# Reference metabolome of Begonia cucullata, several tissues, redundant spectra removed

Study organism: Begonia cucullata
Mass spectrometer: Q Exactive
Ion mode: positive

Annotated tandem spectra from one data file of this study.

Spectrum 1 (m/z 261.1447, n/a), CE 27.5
84.0451; 1000 C4H6NO+ loss of C7H15NO4
86.0971; 963 C5H12N+ loss of C6H9NO5
243.1343; 715 C11H19N2O4+ loss of H2O
197.1287; 551 C10H17N2O2+ loss of CH2O2 + H2O
132.1021; 509 C6H14NO2+ loss of C5H7NO3
149.0240; 211
102.0556; 152 C4H8NO2+ loss of C7H13NO3
85.0291; 100 C4H5O2+ loss of C7H16N2O3
72.0817; 99 C4H10N+ loss of C7H11NO5
56.0504; 81 C3H6N+
225.1239; 69 C11H17N2O3+ loss of 2 H2O
261.1482; 67 C11H21N2O5+ (precursor)
149.0350; 56
98.9847; 53
129.0664; 46 C5H9N2O2+ loss of C6H12O3
138.0550; 44 C7H8NO2+ loss of C4H13NO3
65.0394; 38
69.0706; 33
67.0550; 28
56.9656; 27
70.0659; 27
81.0704; 27
69.0343; 25
141.0658; 25
97.0288; 24
109.0288; 24
55.0551; 23
81.0343; 23
Interpretation: Ion C11H21N2O5+, likely [M+H]+ of C11H20N2O5; structure open.
Ranked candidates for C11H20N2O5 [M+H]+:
- glutamylisoleucine, CCC(C)C(NC(=O)C(N)CCC(=O)O)C(=O)O (0.43)
- Glu-Leu, CC(C)CC(NC(=O)C(N)CCC(=O)O)C(=O)O (0.03)
- gamma-Glu-Ile, CCC(C)C(NC(=O)CCC(N)C(=O)O)C(=O)O (0.03)
- none of these (0.51)

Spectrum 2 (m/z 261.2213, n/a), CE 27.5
261.2214; 1000 C18H29O+ (precursor)
93.0705; 591 C7H9+ loss of C11H20O
79.0549; 421 C6H7+ loss of C12H22O
81.0706; 389 C6H9+ loss of C12H20O
107.0860; 385 C8H11+ loss of C10H18O
121.1015; 339 C9H13+ loss of C9H16O
67.0551; 320 C5H7+ loss of C13H22O
135.1170; 279 C10H15+ loss of C8H14O
95.0861; 270 C7H11+ loss of C11H18O
243.2109; 257 C18H27+ loss of H2O
149.1326; 226 C11H17+ loss of C7H12O
91.0548; 213 C7H7+ loss of C11H22O
163.1483; 176 C12H19+ loss of C6H10O
105.0704; 141 C8H9+ loss of C10H20O
119.0859; 123 C9H11+ loss of C9H18O
131.0857; 123 C10H11+ loss of C8H18O
145.1013; 120 C11H13+ loss of C7H16O
109.1016; 110 C8H13+ loss of C10H16O
133.1013; 104 C10H13+ loss of C8H16O
147.1169; 101 C11H15+ loss of C7H14O
69.0707; 100 C5H9+ loss of C13H20O
55.0551; 94 C4H7+
173.1327; 87 C13H17+ loss of C5H12O
161.1327; 86 C12H17+ loss of C6H12O
159.1169; 84 C12H15+ loss of C6H14O
187.1482; 59 C14H19+ loss of C4H10O
117.0702; 55 C9H9+ loss of C9H20O
83.0862; 54 C6H11+ loss of C12H18O
Interpretation: Ion formula C18H29O+; adduct and structure open.

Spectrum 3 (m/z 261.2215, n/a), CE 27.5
261.2215; 1000 C18H29O+ (precursor)
93.0705; 545 C7H9+ loss of C11H20O
79.0550; 395 C6H7+ loss of C12H22O
107.0860; 351 C8H11+ loss of C10H18O
81.0706; 342 C6H9+ loss of C12H20O
121.1015; 329 C9H13+ loss of C9H16O
67.0551; 285 C5H7+ loss of C13H22O
135.1170; 268 C10H15+ loss of C8H14O
243.2110; 244 C18H27+ loss of H2O
95.0861; 240 C7H11+ loss of C11H18O
149.1327; 214 C11H17+ loss of C7H12O
91.0549; 193 C7H7+ loss of C11H22O
163.1483; 166 C12H19+ loss of C6H10O
105.0704; 138 C8H9+ loss of C10H20O
109.1017; 120 C8H13+ loss of C10H16O
119.0859; 112 C9H11+ loss of C9H18O
131.0858; 112 C10H11+ loss of C8H18O
133.1014; 108 C10H13+ loss of C8H16O
145.1013; 102 C11H13+ loss of C7H16O
55.0551; 95 C4H7+
161.1327; 95 C12H17+ loss of C6H12O
173.1327; 85 C13H17+ loss of C5H12O
147.1170; 84 C11H15+ loss of C7H14O
69.0707; 82 C5H9+ loss of C13H20O
159.1172; 81 C12H15+ loss of C6H14O
83.0863; 59 C6H11+ loss of C12H18O
187.1483; 56 C14H19+ loss of C4H10O
117.0701; 50 C9H9+ loss of C9H20O
Interpretation: Ion formula C18H29O+; adduct and structure open.

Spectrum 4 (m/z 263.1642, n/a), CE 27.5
83.0862; 1000 C6H11+ loss of C10H12O3
109.0652; 727 C7H9O+ loss of C9H14O2
55.0551; 386 C4H7+
107.0860; 355 C8H11+ loss of C8H12O3
81.0706; 329 C6H9+ loss of C10H14O3
137.0599; 206 C8H9O2+ loss of C8H14O
263.1638; 203 C16H23O3+ (precursor)
139.1118; 176 C9H15O+ loss of C7H8O2
221.1537; 174 C14H21O2+ loss of C2H2O
93.0705; 167 C7H9+ loss of C9H14O3
181.1224; 143 C11H17O2+ loss of C5H6O
205.1226; 136 C13H17O2+ loss of C3H6O
111.0809; 130 C7H11O+ loss of C9H12O2
91.0549; 129 C7H7+ loss of C9H16O3
125.0964; 121 C8H13O+ loss of C8H10O2
79.0549; 111 C6H7+ loss of C10H16O3
153.0911; 102 C9H13O2+ loss of C7H10O
95.0496; 101 C6H7O+ loss of C10H16O2
203.1431; 98 C14H19O+ loss of C2H4O2
95.0861; 84 C7H11+ loss of C9H12O3
97.0652; 80 C6H9O+ loss of C10H14O2
159.1171; 80 C12H15+ loss of C4H8O3
187.1116; 78 C13H15O+ loss of C3H8O2
123.0807; 77 C8H11O+ loss of C8H12O2
133.1013; 72 C10H13+ loss of C6H10O3
105.0704; 71 C8H9+ loss of C8H14O3
55.0187; 64 C3H3O+
119.0858; 62 C9H11+ loss of C7H12O3
Interpretation: Ion formula C16H23O3+; adduct and structure open.

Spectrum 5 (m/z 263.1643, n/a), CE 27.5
263.1643; 1000 C16H23O3+ (precursor)
147.0806; 107 C10H11O+ loss of C6H12O2
119.0859; 106 C9H11+ loss of C7H12O3
161.0962; 82 C11H13O+ loss of C5H10O2
133.1014; 76 C10H13+ loss of C6H10O3
105.0704; 67 C8H9+ loss of C8H14O3
207.1019; 67 C12H15O3+ loss of C4H8
135.0805; 62 C9H11O+ loss of C7H12O2
189.0912; 62 C12H13O2+ loss of C4H10O
81.0706; 58 C6H9+ loss of C10H14O3
203.1432; 49 C14H19O+ loss of C2H4O2
107.0859; 44 C8H11+ loss of C8H12O3
245.1539; 44 C16H21O2+ loss of H2O
91.0549; 40 C7H7+ loss of C9H16O3
83.0498; 38 C5H7O+ loss of C11H16O2
95.0497; 34 C6H7O+ loss of C10H16O2
185.1328; 31 C14H17+ loss of C2H6O3
163.0757; 30 C10H11O2+ loss of C6H12O
93.0705; 29 C7H9+ loss of C9H14O3
159.1170; 29 C12H15+ loss of C4H8O3
143.0858; 28 C11H11+ loss of C5H12O3
157.1018; 26 C12H13+ loss of C4H10O3
79.0549; 25 C6H7+ loss of C10H16O3
111.0444; 24 C6H7O2+ loss of C10H16O
109.0652; 22 C7H9O+ loss of C9H14O2
97.0655; 21 C6H9O+ loss of C10H14O2
121.0652; 20 C8H9O+ loss of C8H14O2
125.0599; 20 C7H9O2+ loss of C9H14O
Interpretation: Ion formula C16H23O3+; adduct and structure open.

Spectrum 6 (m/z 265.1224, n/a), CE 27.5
265.1225; 1000 C18H17O2+ (precursor)
250.0991; 524 C17H14O2+•
235.0756; 468 C16H11O2+ loss of C2H6
234.1042; 380 C17H14O+•
219.0807; 156 C16H11O+ loss of C2H6O
191.0857; 140 C15H11+ loss of C3H6O2
207.0808; 121 C15H11O+ loss of C3H6O
179.0857; 102 C14H11+ loss of C4H6O2
221.0959; 81 C16H13O+ loss of C2H4O
218.0728; 79 C16H10O+•
203.0858; 76 C16H11+ loss of C2H6O2
236.0833; 72 C16H12O2+•
233.0965; 71 C17H13O+ loss of CH4O
221.0605; 70 C15H9O2+ loss of C3H8
249.0913; 65 C17H13O2+ loss of CH4
190.0777; 45
205.1015; 43 C16H13+ loss of C2H4O2
217.0651; 38 C16H9O+ loss of C2H8O
189.0697; 36 C15H9+ loss of C3H8O2
202.0780; 31
178.0776; 26
222.1037; 26
205.0666; 20
193.1019; 17
204.0937; 17
229.1227; 17
231.0787; 15
237.0915; 15
Interpretation: Ion formula C18H17O2+; adduct and structure open.

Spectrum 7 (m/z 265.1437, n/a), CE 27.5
265.1434; 1000 C15H21O4+ (precursor)
119.0859; 944 C9H11+ loss of C6H10O4
135.0807; 831 C9H11O+ loss of C6H10O3
105.0704; 754 C8H9+ loss of C7H12O4
175.0757; 728 C11H11O2+ loss of C4H10O2
247.1331; 706 C15H19O3+ loss of H2O
91.0549; 536 C7H7+ loss of C8H14O4
187.1120; 497 C13H15O+ loss of C2H6O3
159.1170; 494 C12H15+ loss of C3H6O4
121.0651; 478 C8H9O+ loss of C7H12O3
203.1069; 478 C13H15O2+ loss of C2H6O2
131.0858; 467 C10H11+ loss of C5H10O4
95.0498; 460 C6H7O+ loss of C9H14O3
201.1274; 447 C14H17O+ loss of CH2O2 + H2O
159.0807; 444 C11H11O+ loss of C4H10O3
175.1118; 429 C12H15O+ loss of C3H6O3
161.0962; 423 C11H13O+ loss of C4H8O3
147.0806; 397 C10H11O+ loss of C5H10O3
69.0343; 395 C4H5O+ loss of C11H16O3
165.0913; 389 C10H13O2+ loss of C5H8O2
93.0705; 380 C7H9+ loss of C8H12O4
229.1225; 373 C15H17O2+ loss of 2 H2O
109.0651; 357 C7H9O+ loss of C8H12O3
145.1014; 341 C11H13+ loss of C4H8O4
111.0446; 338 C6H7O2+ loss of C9H14O2
67.0551; 326 C5H7+ loss of C10H14O4
123.0808; 324 C8H11O+ loss of C7H10O3
217.1230; 291 C14H17O2+ loss of CH4O2
Interpretation: Ion formula C15H21O4+; adduct and structure open.

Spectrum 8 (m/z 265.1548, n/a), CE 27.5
72.0816; 1000 C4H10N+ loss of C10H11NO3
265.1551; 133 C14H21N2O3+ (precursor)
70.0660; 20
124.1122; 20
Interpretation: Ion formula C14H21N2O3+; adduct and structure open.
Ranked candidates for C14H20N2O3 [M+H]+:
- Valylphenylalanine, CC(C)C(N)C(=O)NC(Cc1ccccc1)C(=O)O (0.27)
- none of these (0.73)

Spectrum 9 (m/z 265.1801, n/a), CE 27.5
247.1694; 1000 C16H23O2+ loss of H2O
265.1798; 927 C16H25O3+ (precursor)
119.0859; 679 C9H11+ loss of C7H14O3
173.1327; 655 C13H17+ loss of C3H8O3
145.1013; 578 C11H13+ loss of C5H12O3
81.0706; 470 C6H9+ loss of C10H16O3
107.0860; 438 C8H11+ loss of C8H14O3
131.0858; 437 C10H11+ loss of C6H14O3
93.0704; 413 C7H9+ loss of C9H16O3
105.0703; 379 C8H9+ loss of C8H16O3
133.1013; 356 C10H13+ loss of C6H12O3
95.0861; 330 C7H11+ loss of C9H14O3
229.1589; 304 C16H21O+ loss of 2 H2O
187.1482; 302 C14H19+ loss of C2H6O3
91.0548; 301 C7H7+ loss of C9H18O3
121.1014; 271 C9H13+ loss of C7H12O3
173.0964; 268
159.1170; 266 C12H15+ loss of C4H10O3
67.0551; 264 C5H7+ loss of C11H18O3
79.0549; 263 C6H7+ loss of C10H18O3
55.0551; 260 C4H7+
149.0962; 201 C10H13O+ loss of C6H12O2
109.1015; 193 C8H13+ loss of C8H12O3
69.0706; 181 C5H9+ loss of C11H16O3
201.1635; 174 C15H21+ loss of CH2O2 + H2O
95.0498; 171 C6H7O+ loss of C10H18O2
191.1066; 169 C12H15O2+ loss of C4H10O
187.1124; 168 C13H15O+ loss of C3H10O2
Interpretation: Ion formula C16H25O3+; adduct and structure open.

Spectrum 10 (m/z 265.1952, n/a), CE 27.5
265.1956; 1000 C20H25+ (precursor)
209.1326; 243 C16H17+ loss of C4H8
119.0859; 206 C9H11+ loss of C11H14
143.0856; 189 C11H11+ loss of C9H14
157.1015; 161 C12H13+ loss of C8H12
105.0704; 157 C8H9+ loss of C12H16
195.1172; 144 C15H15+ loss of C5H10
223.1485; 137 C17H19+ loss of C3H6
171.1171; 132 C13H15+ loss of C7H10
107.0860; 98 C8H11+ loss of C12H14
145.1013; 97 C11H13+ loss of C9H12
95.0861; 86 C7H11+ loss of C13H14
181.1013; 85 C14H13+ loss of C6H12
131.0858; 83 C10H11+ loss of C10H14
93.0705; 77 C7H9+ loss of C13H16
91.0549; 73 C7H7+ loss of C13H18
121.1015; 71 C9H13+ loss of C11H12
194.1095; 71 C15H14+•
179.0857; 70 C14H11+ loss of C6H14
159.1172; 65 C12H15+ loss of C8H10
85.0655; 64
142.0779; 62 C11H10+•
193.1015; 60 C15H13+ loss of C5H12
81.0706; 58 C6H9+ loss of C14H16
169.1015; 57 C13H13+ loss of C7H12
133.1014; 56 C10H13+ loss of C10H12
109.1018; 55 C8H13+ loss of C12H12
128.0622; 53 C10H8+•
Interpretation: Ion formula C20H25+; adduct and structure open.

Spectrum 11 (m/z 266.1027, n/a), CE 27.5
120.0811; 1000 C8H10N+ loss of C5H6O5
206.0814; 784 C11H12NO3+ loss of C2H4O2
188.0708; 177 C11H10NO2+ loss of C2H6O3
146.0601; 135 C9H8NO+ loss of C4H8O4
118.0656; 96 C8H8N+ loss of C5H8O5
103.0547; 56 C8H7+ loss of C5H9NO5
180.1019; 28
234.0764; 24
87.0083; 22
93.0705; 20
Interpretation: Ion C13H16NO5+, likely [M+H]+ of C13H15NO5; structure open.
Ranked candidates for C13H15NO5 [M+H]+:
- COC(=O)C(Cc1ccccc1)NC(=O)CC(=O)O (0.45)
- none of these (0.55)

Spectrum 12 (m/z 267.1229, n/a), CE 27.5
197.0446; 1000 C9H9O5+ loss of C5H10
183.0654; 281 C9H11O4+ loss of C5H8O
267.1227; 265 C14H19O5+ (precursor)
249.1123; 168 C14H17O4+ loss of H2O
182.0211; 162 C8H6O5+•
217.0862; 148 C13H13O3+ loss of CH6O2
83.0498; 120 C5H7O+ loss of C9H12O4
123.0444; 118 C7H7O2+ loss of C7H12O3
234.0888; 99
136.0156; 93
170.0575; 93
200.0317; 90
161.0962; 83 C11H13O+ loss of C3H6O4
211.0600; 83 C10H11O5+ loss of C4H8
105.0704; 82 C8H9+ loss of C6H10O5
154.0263; 80
95.0498; 75 C6H7O+ loss of C8H12O4
81.0342; 69 C5H5O+ loss of C9H14O4
219.0648; 67 C12H11O4+ loss of C2H8O
107.0496; 66 C7H7O+ loss of C7H12O4
91.0549; 65 C7H7+ loss of C7H12O5
179.0339; 61 C9H7O4+ loss of C5H12O
133.0649; 60 C9H9O+ loss of C5H10O4
235.0966; 58 C13H15O4+ loss of CH4O
189.0911; 57 C12H13O2+ loss of C2H6O3
67.0551; 56 C5H7+
79.0550; 56 C6H7+ loss of C8H12O5
69.0707; 55 C5H9+ loss of C9H10O5
Interpretation: Ion formula C14H19O5+; adduct and structure open.

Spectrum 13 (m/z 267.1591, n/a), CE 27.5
249.1485; 1000 C15H21O3+ loss of H2O
151.0755; 865 C9H11O2+ loss of C6H12O2
267.1588; 834 C15H23O4+ (precursor)
193.0860; 819 C11H13O3+ loss of C4H10O
231.1383; 427 C15H19O2+ loss of 2 H2O
123.0807; 335 C8H11O+ loss of C7H12O3
95.0496; 293 C6H7O+ loss of C9H16O3
119.0859; 288 C9H11+ loss of C6H12O4
81.0706; 282 C6H9+ loss of C9H14O4
105.0703; 267 C8H9+ loss of C7H14O4
213.1275; 255 C15H17O+ loss of 3 H2O
147.0805; 251 C10H11O+ loss of C5H12O3
189.1278; 238 C13H17O+ loss of C2H6O3
133.0651; 235 C9H9O+ loss of C6H14O3
93.0705; 224 C7H9+ loss of C8H14O4
149.0597; 224 C9H9O2+ loss of C6H14O2
149.0964; 223 C10H13O+ loss of C5H10O3
91.0549; 195 C7H7+ loss of C8H16O4
69.0343; 183 C4H5O+ loss of C11H18O3
95.0862; 181 C7H11+ loss of C8H12O4
81.0341; 166 C5H5O+ loss of C10H18O3
121.0651; 162 C8H9O+ loss of C7H14O3
175.0755; 160
107.0859; 151 C8H11+ loss of C7H12O4
121.1014; 142 C9H13+ loss of C6H10O4
133.1013; 142 C10H13+ loss of C5H10O4
79.0548; 133 C6H7+ loss of C9H16O4
67.0551; 113 C5H7+
Interpretation: Ion C15H23O4+, likely [M+H]+ of C15H22O4; structure open.

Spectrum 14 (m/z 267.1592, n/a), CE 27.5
125.0600; 1000 C7H9O2+ loss of C8H14O2
97.0654; 602 C6H9O+ loss of C9H14O3
111.0445; 553 C6H7O2+ loss of C9H16O2
193.1225; 489 C12H17O2+ loss of C3H6O2
81.0707; 428 C6H9+ loss of C9H14O4
217.1225; 349 C14H17O2+ loss of CH6O2
123.0808; 328 C8H11O+ loss of C7H12O3
105.0704; 320 C8H9+ loss of C7H14O4
153.0547; 317 C8H9O3+ loss of C7H14O
235.1332; 300 C14H19O3+ loss of CH4O
267.1579; 235 C15H23O4+ (precursor)
81.0342; 231 C5H5O+ loss of C10H18O3
95.0499; 217 C6H7O+ loss of C9H16O3
67.0552; 202 C5H7+
79.0550; 183 C6H7+ loss of C9H16O4
55.0188; 171 C3H3O+
83.0498; 159 C5H7O+ loss of C10H16O3
95.0861; 157 C7H11+ loss of C8H12O4
101.0603; 150 C5H9O2+ loss of C10H14O2
91.0549; 141 C7H7+ loss of C8H16O4
119.0858; 133 C9H11+ loss of C6H12O4
249.1488; 126 C15H21O3+ loss of H2O
69.0707; 124 C5H9+ loss of C10H14O4
175.1121; 123 C12H15O+ loss of C3H8O3
189.1277; 120 C13H17O+ loss of C2H6O3
143.0707; 119 C7H11O3+ loss of C8H12O
71.0500; 112 C4H7O+ loss of C11H16O3
93.0703; 108 C7H9+ loss of C8H14O4
Interpretation: Ion formula C15H23O4+; adduct and structure open.

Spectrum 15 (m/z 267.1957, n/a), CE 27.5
83.0863; 1000 C6H11+ loss of C10H16O3
55.0552; 633 C4H7+
119.0860; 387 C9H11+ loss of C7H16O3
111.0809; 348 C7H11O+ loss of C9H16O2
249.1853; 332 C16H25O2+ loss of H2O
91.0549; 319 C7H7+ loss of C9H20O3
121.1015; 309 C9H13+ loss of C7H14O3
93.0705; 282 C7H9+ loss of C9H18O3
67.0551; 278 C5H7+
137.0963; 258 C9H13O+ loss of C7H14O2
95.0862; 256 C7H11+ loss of C9H16O3
81.0706; 199 C6H9+ loss of C10H18O3
69.0707; 186 C5H9+ loss of C11H18O3
79.0550; 147 C6H7+ loss of C10H20O3
123.0807; 140 C8H11O+ loss of C8H16O2
81.0342; 138 C5H5O+ loss of C11H22O2
109.1017; 131 C8H13+ loss of C8H14O3
105.0704; 128 C8H9+ loss of C8H18O3
139.1121; 116 C9H15O+ loss of C7H12O2
133.1012; 105 C10H13+ loss of C6H14O3
55.0188; 89 C3H3O+
107.0861; 83 C8H11+ loss of C8H16O3
151.1118; 80 C10H15O+ loss of C6H12O2
147.0805; 78
147.1168; 77 C11H15+ loss of C5H12O3
95.0497; 76 C6H7O+ loss of C10H20O2
231.1746; 74 C16H23O+ loss of 2 H2O
129.0911; 65 C7H13O2+ loss of C9H14O
Interpretation: Ion formula C16H27O3+; adduct and structure open.

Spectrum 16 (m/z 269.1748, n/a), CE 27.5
81.0706; 1000 C6H9+ loss of C9H16O4
269.1749; 775 C15H25O4+ (precursor)
67.0551; 749 C5H7+
93.0705; 729 C7H9+ loss of C8H16O4
149.1328; 462 C11H17+ loss of C4H8O4
79.0550; 459 C6H7+ loss of C9H18O4
107.0861; 373 C8H11+ loss of C7H14O4
95.0861; 334 C7H11+ loss of C8H14O4
57.0344; 333 C3H5O+
159.1171; 294 C12H15+ loss of C3H10O4
91.0549; 286 C7H7+ loss of C8H18O4
69.0707; 244 C5H9+
55.0551; 201 C4H7+
121.1015; 200 C9H13+ loss of C6H12O4
177.1277; 191 C12H17O+ loss of C3H8O3
195.1385; 169 C12H19O2+ loss of C3H6O2
83.0863; 163 C6H11+ loss of C9H14O4
131.0856; 159 C10H11+ loss of C5H14O4
97.0655; 143 C6H9O+ loss of C9H16O3
135.1171; 133 C10H15+ loss of C5H10O4
117.0702; 125 C9H9+ loss of C6H16O4
133.1013; 123 C10H13+ loss of C5H12O4
105.0706; 108 C8H9+ loss of C7H16O4
111.0808; 107 C7H11O+ loss of C8H14O3
83.0498; 89 C5H7O+ loss of C10H18O3
71.0499; 73 C4H7O+ loss of C11H18O3
109.1015; 65 C8H13+ loss of C7H12O4
99.0806; 63 C6H11O+ loss of C9H14O3
Interpretation: Ion formula C15H25O4+; adduct and structure open.

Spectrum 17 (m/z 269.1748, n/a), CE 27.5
81.0706; 1000 C6H9+ loss of C9H16O4
269.1748; 837 C15H25O4+ (precursor)
93.0705; 770 C7H9+ loss of C8H16O4
67.0551; 748 C5H7+
149.1327; 485 C11H17+ loss of C4H8O4
79.0550; 465 C6H7+ loss of C9H18O4
107.0860; 343 C8H11+ loss of C7H14O4
69.0707; 338 C5H9+
57.0344; 295 C3H5O+
159.1170; 287 C12H15+ loss of C3H10O4
91.0549; 279 C7H7+ loss of C8H18O4
95.0861; 274 C7H11+ loss of C8H14O4
97.0654; 254 C6H9O+ loss of C9H16O3
55.0552; 207 C4H7+
121.1014; 191 C9H13+ loss of C6H12O4
83.0862; 179 C6H11+ loss of C9H14O4
195.1382; 177 C12H19O2+ loss of C3H6O2
131.0858; 155 C10H11+ loss of C5H14O4
133.1015; 153 C10H13+ loss of C5H12O4
117.0704; 149 C9H9+ loss of C6H16O4
177.1276; 141 C12H17O+ loss of C3H8O3
83.0499; 127 C5H7O+ loss of C10H18O3
135.1170; 123 C10H15+ loss of C5H10O4
109.1019; 120 C8H13+ loss of C7H12O4
111.0809; 116 C7H11O+ loss of C8H14O3
105.0703; 113 C8H9+ loss of C7H16O4
139.0754; 94 C8H11O2+ loss of C7H14O2
219.1387; 86 C14H19O2+ loss of CH6O2
Interpretation: Ion formula C15H25O4+; adduct and structure open.

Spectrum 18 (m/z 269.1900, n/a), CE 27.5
269.1905; 1000 C19H25O+ (precursor)
119.0859; 715 C9H11+ loss of C10H14O
185.1325; 665 C14H17+ loss of C5H8O
145.1013; 514 C11H13+ loss of C8H12O
105.0703; 506 C8H9+ loss of C11H16O
157.1013; 493 C12H13+ loss of C7H12O
95.0861; 476 C7H11+ loss of C12H14O
131.0857; 455 C10H11+ loss of C9H14O
171.1169; 455 C13H15+ loss of C6H10O
173.1326; 418 C13H17+ loss of C6H8O
133.1014; 406 C10H13+ loss of C9H12O
93.0705; 339 C7H9+ loss of C12H16O
67.0551; 332 C5H7+
91.0548; 329 C7H7+ loss of C12H18O
143.0856; 321 C11H11+ loss of C8H14O
107.0860; 299 C8H11+ loss of C11H14O
95.0497; 298 C6H7O+ loss of C13H18
156.0935; 251 C12H12+•
159.1168; 250 C12H15+ loss of C7H10O
213.1275; 220 C15H17O+ loss of C4H8
81.0706; 219 C6H9+ loss of C13H16O
170.1090; 216 C13H14+•
211.1482; 210 C16H19+ loss of C3H6O
121.1014; 203 C9H13+ loss of C10H12O
79.0549; 188 C6H7+ loss of C13H18O
199.1485; 188 C15H19+ loss of C4H6O
169.1012; 179 C13H13+ loss of C6H12O
187.1482; 175 C14H19+ loss of C5H6O
Interpretation: Ion formula C19H25O+; adduct and structure open.

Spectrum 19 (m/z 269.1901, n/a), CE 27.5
269.1910; 1000 C19H25O+ (precursor)
119.0858; 677 C9H11+ loss of C10H14O
185.1326; 611 C14H17+ loss of C5H8O
171.1170; 609 C13H15+ loss of C6H10O
145.1013; 547 C11H13+ loss of C8H12O
95.0861; 466 C7H11+ loss of C12H14O
105.0704; 437 C8H9+ loss of C11H16O
157.1014; 430 C12H13+ loss of C7H12O
133.1014; 415 C10H13+ loss of C9H12O
173.1327; 402 C13H17+ loss of C6H8O
131.0857; 399 C10H11+ loss of C9H14O
143.0857; 359 C11H11+ loss of C8H14O
67.0551; 305 C5H7+
107.0861; 305 C8H11+ loss of C11H14O
93.0705; 299 C7H9+ loss of C12H16O
81.0705; 283 C6H9+ loss of C13H16O
91.0549; 261 C7H7+ loss of C12H18O
211.1485; 246 C16H19+ loss of C3H6O
121.1016; 245 C9H13+ loss of C10H12O
95.0498; 229 C6H7O+ loss of C13H18
170.1089; 224 C13H14+•
79.0550; 221 C6H7+ loss of C13H18O
156.0936; 221 C12H12+•
159.1170; 219 C12H15+ loss of C7H10O
69.0707; 189 C5H9+
123.0808; 169 C8H11O+ loss of C11H14
199.1480; 162 C15H19+ loss of C4H6O
97.0654; 161 C6H9O+ loss of C13H16
Interpretation: Ion formula C19H25O+; adduct and structure open.

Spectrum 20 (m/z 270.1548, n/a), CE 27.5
73.0656; 1000 C4H9O+ loss of C6H15NO6
85.0291; 140 C4H5O2+ loss of C6H19NO5
91.0760; 96 C4H11O2+ loss of C6H13NO5
136.0620; 55
145.0498; 40 C6H9O4+ loss of C4H15NO3
97.0288; 36
127.0392; 34
69.0341; 28
Interpretation: Ion C10H24NO7+, likely [M+NH4]+ of C10H20O7; structure open.
Ranked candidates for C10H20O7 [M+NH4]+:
- 2-(4-hydroxybutoxy)-6-(hydroxymethyl)oxane-3,4,5-triol, OCCCCOC1OC(CO)C(O)C(O)C1O (in silico) (0.06)
- COC(C)(C)OC1OC(CO)C(O)C(O)C1O (0.05)
- 2,3-Butanediol glucoside, CC(O)C(C)OC1OC(CO)C(O)C(O)C1O (0.05)
- none of these (0.84)
